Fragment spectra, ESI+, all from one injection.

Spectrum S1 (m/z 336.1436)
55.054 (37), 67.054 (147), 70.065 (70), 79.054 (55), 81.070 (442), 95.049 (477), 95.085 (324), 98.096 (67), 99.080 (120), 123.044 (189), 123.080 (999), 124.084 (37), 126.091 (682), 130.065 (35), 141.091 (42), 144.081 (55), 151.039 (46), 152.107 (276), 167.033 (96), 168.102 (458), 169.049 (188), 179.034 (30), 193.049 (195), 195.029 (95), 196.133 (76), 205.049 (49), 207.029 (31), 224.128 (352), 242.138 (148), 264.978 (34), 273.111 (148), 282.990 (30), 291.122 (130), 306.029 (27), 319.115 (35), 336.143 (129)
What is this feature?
Fragment formulas: 168.102 C9H14NO2+, 126.091 C7H12NO+, 123.080 C8H11O+, 95.049 C6H7O+. Composition C17H22NO6+; not identified further. Retention time: 206 s.

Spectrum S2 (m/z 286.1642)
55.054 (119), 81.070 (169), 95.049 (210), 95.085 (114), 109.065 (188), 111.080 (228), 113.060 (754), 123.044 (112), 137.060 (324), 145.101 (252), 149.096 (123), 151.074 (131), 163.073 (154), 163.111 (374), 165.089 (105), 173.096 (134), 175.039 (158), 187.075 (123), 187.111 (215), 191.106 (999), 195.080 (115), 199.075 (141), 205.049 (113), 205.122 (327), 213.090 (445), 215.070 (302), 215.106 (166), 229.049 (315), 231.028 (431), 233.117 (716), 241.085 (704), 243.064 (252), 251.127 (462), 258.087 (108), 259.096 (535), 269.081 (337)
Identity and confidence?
Assigned ions: 251.127 C14H19O4+, 233.117 C14H17O3+, 191.106 C12H15O2+, 113.060 C6H9O2+. Likely formula C14H20O5 ([M+NH4]+, ion C14H24NO5+). Retention time: 208 s.

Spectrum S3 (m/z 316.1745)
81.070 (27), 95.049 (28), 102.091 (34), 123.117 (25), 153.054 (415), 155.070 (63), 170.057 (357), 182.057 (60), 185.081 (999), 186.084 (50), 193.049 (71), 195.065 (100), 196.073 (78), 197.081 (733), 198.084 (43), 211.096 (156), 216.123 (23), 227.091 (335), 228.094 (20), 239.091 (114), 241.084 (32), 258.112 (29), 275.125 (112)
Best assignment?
Fragments: 227.091 C11H15O5+, 197.081 C10H13O4+, 185.081 C9H13O4+, 153.054 C8H9O3+. Likely formula C15H22O6 ([M+NH4]+, ion C15H26NO6+). Retention time: 208 s.

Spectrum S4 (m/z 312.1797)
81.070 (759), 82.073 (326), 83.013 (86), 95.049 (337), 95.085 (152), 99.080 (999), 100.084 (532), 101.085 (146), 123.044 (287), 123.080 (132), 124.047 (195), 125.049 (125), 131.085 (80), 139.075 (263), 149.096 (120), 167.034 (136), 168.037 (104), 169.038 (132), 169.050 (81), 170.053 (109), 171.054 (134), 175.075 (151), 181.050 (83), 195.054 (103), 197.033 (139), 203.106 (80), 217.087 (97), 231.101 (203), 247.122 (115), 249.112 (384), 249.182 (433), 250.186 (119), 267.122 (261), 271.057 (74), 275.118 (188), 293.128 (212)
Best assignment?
Fragment formulas: 99.080 C6H11O+, 81.070 C6H9+. Likely formula C16H22O5 ([M+NH4]+, ion C16H26NO5+). Retention time: 209 s.

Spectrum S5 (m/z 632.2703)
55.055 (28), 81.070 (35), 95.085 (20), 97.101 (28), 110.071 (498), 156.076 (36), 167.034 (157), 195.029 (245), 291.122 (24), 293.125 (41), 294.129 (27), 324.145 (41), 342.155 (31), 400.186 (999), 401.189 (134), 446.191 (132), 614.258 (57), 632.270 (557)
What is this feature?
Fragments: 400.186 C21H26N3O5+, 110.071 C5H8N3+. Likely formula C33H37N5O8 ([M+H]+, ion C33H38N5O8+). Class: Carboxylic acids and derivatives. Retention time: 211 s.

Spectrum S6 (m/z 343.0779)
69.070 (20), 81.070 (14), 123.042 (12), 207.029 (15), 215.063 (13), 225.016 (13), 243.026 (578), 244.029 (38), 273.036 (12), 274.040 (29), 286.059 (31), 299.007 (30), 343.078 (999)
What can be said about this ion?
Composition C16H16NaO7+; not identified further. Retention time: 212 s.

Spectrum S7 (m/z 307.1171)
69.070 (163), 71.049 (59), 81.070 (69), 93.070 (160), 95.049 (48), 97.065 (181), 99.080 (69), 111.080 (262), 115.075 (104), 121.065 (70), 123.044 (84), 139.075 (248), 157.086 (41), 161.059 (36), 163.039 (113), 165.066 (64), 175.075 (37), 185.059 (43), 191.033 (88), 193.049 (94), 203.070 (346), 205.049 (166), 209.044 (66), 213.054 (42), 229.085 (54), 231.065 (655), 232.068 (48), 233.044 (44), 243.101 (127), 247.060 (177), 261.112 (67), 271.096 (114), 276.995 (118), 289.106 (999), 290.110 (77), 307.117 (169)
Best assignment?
Assigned ions: 289.106 C16H17O5+, 231.065 C13H11O4+, 203.070 C12H11O3+, 139.075 C8H11O2+, 111.080 C7H11O+, 97.065 C6H9O+. Composition C16H19O6+; not identified further. Retention time: 213 s.

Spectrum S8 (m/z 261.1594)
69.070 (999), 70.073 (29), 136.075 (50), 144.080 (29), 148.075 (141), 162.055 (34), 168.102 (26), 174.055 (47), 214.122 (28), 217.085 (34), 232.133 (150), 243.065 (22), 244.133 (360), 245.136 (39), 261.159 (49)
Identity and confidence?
Main product ions: 244.133 C15H18NO2+, 232.133 C14H18NO2+, 148.075 C9H10NO+, 69.070 C5H9+. Likely formula C15H20N2O2 ([M+H]+, ion C15H21N2O2+). Retention time: 213 s.

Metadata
Organism listed for the study: Alternaria
Mass spectrometer: Q Exactive
Run details: material: fungal culture extract; extract: ethyl acetate; time: 3 weeks; method: C18 reverse phase, positive ESI, Q Exactive
Data set: Chemical and Genetic Fungal Diversity
Keywords: LCMS, ALTERNARIA
Repository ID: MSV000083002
